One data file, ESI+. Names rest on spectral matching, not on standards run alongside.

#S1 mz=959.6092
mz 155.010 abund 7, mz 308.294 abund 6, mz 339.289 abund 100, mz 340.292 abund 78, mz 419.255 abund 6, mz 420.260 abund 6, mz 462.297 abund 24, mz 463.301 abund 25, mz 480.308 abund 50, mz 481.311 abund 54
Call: The ion is C46H93N2O14P2+. Estimated probability 0.97. It comes off at 623 s.
Peak assignments: m/z 155.010 C3H8O5P+; m/z 308.294 C20H38NO+; m/z 339.289 C21H39O3+; m/z 420.260 C20H38NO8+; m/z 462.297 C23H45NO6P+; m/z 480.308 C23H47NO7P+

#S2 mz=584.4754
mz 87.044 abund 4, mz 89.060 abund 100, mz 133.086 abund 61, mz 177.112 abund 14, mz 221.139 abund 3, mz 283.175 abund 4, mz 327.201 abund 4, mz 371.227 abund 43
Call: Likely formula C30H62O9 ([M+NH4]+, ion C30H66NO9+). Estimated probability 0.96. It comes off at 739 s.
Peak assignments: m/z 87.044 C4H7O2+; m/z 89.060 C4H9O2+; m/z 177.112 C8H17O4+; m/z 371.227 C16H35O9+
Candidates for C30H62O9 [M+NH4]+, with the chance of each: CCCCCCCCCCCCCCOCCOCCOCCOCCOCCOCCOCCOCCO: 0.56; not listed: 0.44

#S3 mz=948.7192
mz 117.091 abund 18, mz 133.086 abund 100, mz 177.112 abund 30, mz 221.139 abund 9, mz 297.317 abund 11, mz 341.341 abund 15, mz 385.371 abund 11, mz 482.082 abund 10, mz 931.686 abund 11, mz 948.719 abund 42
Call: Likely formula C48H98O16 ([M+NH4]+, ion C48H102NO16+). Estimated probability 0.94. It comes off at 768 s.
Peak assignments: m/z 117.091 C6H13O2+; m/z 177.112 C8H17O4+; m/z 221.139 C10H21O5+; m/z 341.341 C22H45O2+; m/z 385.371 C27H47N+•; m/z 948.719 precursor
Candidates for C48H98O16 [M+NH4]+, with the chance of each: CCCCCCCCCCCCCCCCCCOCCOCCOCCOCCOCCOCCOCCOCCOCCOCCOCCOCCOCCOCCOCCO: 0.35; not listed: 0.65

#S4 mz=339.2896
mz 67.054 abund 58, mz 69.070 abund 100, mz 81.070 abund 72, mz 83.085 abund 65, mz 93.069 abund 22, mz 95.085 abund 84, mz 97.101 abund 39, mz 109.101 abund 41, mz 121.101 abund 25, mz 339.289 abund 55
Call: The ion is C21H39O3+. Class: Glycerolipids. Estimated probability 1.00. Possibly an in-source product of S1. It comes off at 621 s.
Peak assignments: m/z 67.054 C5H7+; m/z 69.070 C5H9+; m/z 81.070 C6H9+; m/z 83.085 C6H11+; m/z 93.069 C7H9+; m/z 95.085 C7H11+; m/z 97.101 C7H13+; m/z 109.101 C8H13+; m/z 121.101 C9H13+; m/z 339.289 precursor

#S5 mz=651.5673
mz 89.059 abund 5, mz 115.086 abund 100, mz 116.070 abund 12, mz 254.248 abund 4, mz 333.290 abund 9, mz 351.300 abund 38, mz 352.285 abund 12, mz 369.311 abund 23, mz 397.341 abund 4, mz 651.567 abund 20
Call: Likely formula C39H74N2O5 ([M+H]+, ion C39H75N2O5+). Estimated probability 0.97. It comes off at 655 s.
Peak assignments: m/z 115.086 C5H11N2O+; m/z 116.070 C5H10NO2+; m/z 254.248 C16H32NO+; m/z 333.290 C21H37N2O+; m/z 351.300 C21H39N2O2+; m/z 352.285 C21H38NO3+; m/z 369.311 C21H41N2O3+; m/z 397.341 C23H45N2O3+; m/z 651.567 precursor
Candidates for C39H74N2O5 [M+H]+, with the chance of each: CCCCCCCCC=CCCCCCCCC(=O)OC(CCCCCCCCCCCCC)CC(=O)NC(CCCN)C(=O)O (in silico): 0.09; CCCCCCCCC=CCCCCCCCC(=O)OC(CCCCCCCC)CCCCCCC(=O)NC(CCCN)C(=O)O: 0.07; not listed: 0.84

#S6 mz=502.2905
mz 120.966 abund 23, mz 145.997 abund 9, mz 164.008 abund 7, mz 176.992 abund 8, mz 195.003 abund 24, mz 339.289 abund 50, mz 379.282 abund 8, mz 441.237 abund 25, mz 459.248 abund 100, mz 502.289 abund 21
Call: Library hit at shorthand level: LPE 18:1 | C23H46NO7P | [M+Na]+. The chain is known only by its carbons and double bonds. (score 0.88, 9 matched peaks). It comes off at 623 s.
Peak assignments: m/z 145.997 C2H6NNaO3P+; m/z 164.008 C2H8NNaO4P+; m/z 176.992 C3H7NaO5P+; m/z 195.003 C3H9NaO6P+; m/z 339.289 C21H39O3+; m/z 379.282 C21H40NaO4+; m/z 441.237 C21H39NaO6P+; m/z 459.248 C21H41NaO7P+; m/z 502.289 precursor

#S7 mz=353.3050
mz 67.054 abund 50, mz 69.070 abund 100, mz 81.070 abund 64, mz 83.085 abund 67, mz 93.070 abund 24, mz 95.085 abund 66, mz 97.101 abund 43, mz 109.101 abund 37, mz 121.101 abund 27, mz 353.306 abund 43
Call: The ion is C22H41O3+. Estimated probability 1.00. It comes off at 640 s.
Peak assignments: m/z 67.054 C5H7+; m/z 69.070 C5H9+; m/z 81.070 C6H9+; m/z 83.085 C6H11+; m/z 93.070 C7H9+; m/z 95.085 C7H11+; m/z 97.101 C7H13+; m/z 109.101 C8H13+; m/z 121.101 C9H13+; m/z 353.306 precursor

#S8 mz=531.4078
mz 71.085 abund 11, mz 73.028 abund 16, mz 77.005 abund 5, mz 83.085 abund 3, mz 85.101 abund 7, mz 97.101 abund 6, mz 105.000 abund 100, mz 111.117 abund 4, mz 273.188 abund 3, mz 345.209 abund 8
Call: C30H58O5S, [M+H]+: CCCCCCCCCCCCOC(=O)CCSCCC(=O)OCCCCCCC(O)CCCCC or an isomer (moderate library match). Chain, branch and double-bond positions are not determined. It comes off at 821 s.
Peak assignments: m/z 71.085 C5H11+; m/z 73.028 C3H5O2+; m/z 77.005 C2H5OS+; m/z 83.085 C6H11+; m/z 85.101 C6H13+; m/z 97.101 C7H13+; m/z 105.000 C3H5O2S+; m/z 111.117 C8H15+; m/z 273.188 C15H29O2S+; m/z 345.209 C18H33O4S+

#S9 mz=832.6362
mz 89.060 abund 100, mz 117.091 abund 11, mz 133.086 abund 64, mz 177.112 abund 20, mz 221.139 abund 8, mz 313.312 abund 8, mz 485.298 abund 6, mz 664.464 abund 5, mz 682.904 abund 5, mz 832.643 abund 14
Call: Likely formula C42H86O14 ([M+NH4]+, ion C42H90NO14+). Class: Organooxygen compounds. Estimated probability 0.93. It comes off at 722 s.
Peak assignments: m/z 89.060 C4H9O2+; m/z 117.091 C6H13O2+; m/z 177.112 C8H17O4+; m/z 221.139 C10H21O5+; m/z 832.643 precursor
Candidates for C42H86O14 [M+NH4]+, with the chance of each: CCCCCCCCCCCCCCCCOCCOCCOCCOCCOCCOCCOCCOCCOCCOCCOCCOCCOCCO: 0.30; not listed: 0.70

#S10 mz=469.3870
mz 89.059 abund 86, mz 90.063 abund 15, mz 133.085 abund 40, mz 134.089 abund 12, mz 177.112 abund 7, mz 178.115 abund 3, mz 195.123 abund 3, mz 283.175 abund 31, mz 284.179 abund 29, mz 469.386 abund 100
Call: Likely formula C26H54O5 ([M+Na]+, ion C26H54NaO5+). This ion alone may not settle the call. Estimated probability 0.91. It comes off at 776 s.

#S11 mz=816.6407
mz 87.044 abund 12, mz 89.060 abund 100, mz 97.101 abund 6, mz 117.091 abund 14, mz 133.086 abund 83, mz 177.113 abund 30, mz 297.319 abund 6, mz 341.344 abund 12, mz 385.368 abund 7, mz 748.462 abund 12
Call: Likely formula C42H86O13 ([M+NH4]+, ion C42H90NO13+). Estimated probability 0.94. It comes off at 772 s.
Peak assignments: m/z 87.044 C4H7O2+; m/z 89.060 C4H9O2+; m/z 97.101 C7H13+; m/z 117.091 C6H13O2+; m/z 177.113 C8H17O4+; m/z 385.368 C24H49O3+
Candidates for C42H86O13 [M+NH4]+, with the chance of each: CCCCCCCCCCCCCCCCCCOCCOCCOCCOCCOCCOCCOCCOCCOCCOCCOCCOCCO: 0.30; not listed: 0.70

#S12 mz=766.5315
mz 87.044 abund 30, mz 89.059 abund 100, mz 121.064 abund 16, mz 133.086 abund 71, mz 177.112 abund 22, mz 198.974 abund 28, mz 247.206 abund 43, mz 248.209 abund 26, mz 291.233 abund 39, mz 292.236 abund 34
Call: The ion is C39H76NO13+. Estimated probability 0.93. It comes off at 634 s.
Peak assignments: m/z 87.044 C4H7O2+; m/z 89.059 C4H9O2+; m/z 121.064 C8H9O+; m/z 177.112 C8H17O4+; m/z 247.206 C17H27O+

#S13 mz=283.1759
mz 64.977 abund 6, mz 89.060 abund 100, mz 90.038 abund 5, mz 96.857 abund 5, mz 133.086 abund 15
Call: The ion is C12H27O7+. Possibly formed in the source. Estimated probability 1.00. It comes off at 751 s.
Peak assignments: m/z 89.060 C4H9O2+

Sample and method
Source: Burkholderia
Instrument: Orbitrap ID-X
Extract: methanol pellet extraction
Method: Orbitrap ID-X LC-MS/MS
Dataset: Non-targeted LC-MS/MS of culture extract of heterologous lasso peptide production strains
